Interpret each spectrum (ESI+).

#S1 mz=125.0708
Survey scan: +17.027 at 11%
107.060 100 C6H7N2+
125.071 90 C6H9N2O+ precursor
80.049 43 C5H6N+
108.044 29 C6H6NO+
97.076 27 C5H9N2+
Identity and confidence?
C6H9N2O+; most likely C6H8N2O as [M+H]+. No structure assigned. RT = 702 s CE 50.
Structure candidates for C6H8N2O [M+H]+, most likely first: 2,4-diaminophenol, Nc1ccc(O)c(N)c1 (34%); 5-amino-6-iminocyclohexa-2,4-dien-1-ol, N=C1C(N)=CC=CC1O (9%); 2,6-diaminophenol, Nc1cccc(N)c1O (5%); 7-amino-2H-azepin-6-ol, NC1=NCC=CC=C1O (4%); 2,5-diaminophenol, Nc1ccc(N)c(O)c1 (4%); none of these (44%)

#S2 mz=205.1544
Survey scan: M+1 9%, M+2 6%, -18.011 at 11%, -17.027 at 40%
205.154 100 C9H21N2O3+ precursor
128.071 88 C6H10NO2+
143.154 86 C8H19N2+
60.081 72 C3H10N+
100.076 66 C5H10NO+
99.907 65
Identity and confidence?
The ion is C9H21N2O3+. RT = 747 s CE 50.
Structure candidates, most likely first: 3-Hydroxy-N6,N6,N6-trimethyl-lysine, C[N+](C)(C)CCCC(O)C(N)C(=O)[O-] as [M+H]+ (15%); 3-Hydroxy-N6,N6,N6-trimethyl-lysine, C[N+](C)(C)CCCC(O)C(N)C(=O)O as [M]+ (6%); none of these (79%)

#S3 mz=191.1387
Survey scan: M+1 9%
60.081 100 C3H10N+
104.071 43 C4H10NO2+
191.138 24 C8H19N2O3+ precursor
105.963 24
74.060 21 C3H8NO+
127.996 18
169.146 17
Identity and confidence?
The ion is C8H19N2O3+. RT = 612 s CE 50.

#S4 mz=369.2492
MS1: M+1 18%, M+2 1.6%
369.249 100 C18H33N4O4+ precursor
58.065 53 C3H8N+
84.081 44 C5H10N+
241.155 22 C12H21N2O3+
116.107 6 C6H14NO+
128.107 5 C7H14NO+
70.065 5 C4H8N+
144.102 3 C7H14NO2+
126.092 2 C7H12NO+
324.192 2
What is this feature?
Ion formula probably C18H33N4O4+. RT = 704 s CE 50.

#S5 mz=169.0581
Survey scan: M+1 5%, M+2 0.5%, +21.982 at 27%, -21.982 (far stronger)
151.047 100 C5H8N2NaO2+
152.032 39 C5H7NNaO3+
169.059 19 C5H10N2NaO3+ precursor
124.038 11 C4H7NNaO2+
76.073 10
53.976 9
Annotation?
[M+Na]+ of C5H10N2O3: Glutamine, NC(=O)CCC(N)C(=O)O. Class: Carboxylic acids and derivatives. RT = 600 s CE 50.
Structure candidates for C5H10N2O3 [M+Na]+, most likely first: Glutamine, NC(=O)CCC(N)C(=O)O (93%); none of these (7%)

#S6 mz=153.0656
111.055 100 C5H7N2O+
135.056 19 C7H7N2O+
153.066 17 C7H9N2O2+ precursor
109.076 14 C6H9N2+
83.061 11 C4H7N2+
107.060 7 C6H7N2+
68.049 7 C4H6N+
125.071 6 C6H9N2O+
Which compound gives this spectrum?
The ion is C7H9N2O2+. RT = 602 s CE 50.

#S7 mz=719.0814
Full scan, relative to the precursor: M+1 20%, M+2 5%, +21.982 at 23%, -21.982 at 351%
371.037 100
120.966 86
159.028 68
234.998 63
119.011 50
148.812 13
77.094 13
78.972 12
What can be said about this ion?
The ion is C20H26N8NaO16P2+. Class: Purine nucleotides. RT = 713 s CE 50.

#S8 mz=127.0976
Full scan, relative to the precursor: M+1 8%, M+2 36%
85.076 100 C4H9N2+
127.098 73 C5H11N4+ precursor
110.071 46 C5H8N3+
43.029 32
68.049 21 C4H6N+
110.062 14
82.066 12
Which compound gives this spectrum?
C5H11N4+; most likely C5H10N4 as [M+H]+. No structure assigned. Class: Organonitrogen compounds. RT = 790 s CE 50.
Structure candidates for C5H10N4 [M+H]+, most likely first: 2-(3-cyanopropyl)guanidine, N#CCCCN=C(N)N (50%); CC1CC=NN1C(=N)N (in silico) (3%); none of these (47%)

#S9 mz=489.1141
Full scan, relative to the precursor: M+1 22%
184.073 100 C5H15NO4P+
264.039 39 C5H16NO7P2+
86.097 12 C5H12N+
125.000 9
90.881 9
What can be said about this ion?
The ion is C14H27N4O11P2+. Class: Pyrimidine nucleotides. RT = 816 s CE 50.

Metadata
Sample origin: Homo sapiens (uninfected)
Instrument: Thermo Orbitrap Exploris 240
Dose: 41 µM
Health: uninfected
Time: 12 h
Material: red blood cells
This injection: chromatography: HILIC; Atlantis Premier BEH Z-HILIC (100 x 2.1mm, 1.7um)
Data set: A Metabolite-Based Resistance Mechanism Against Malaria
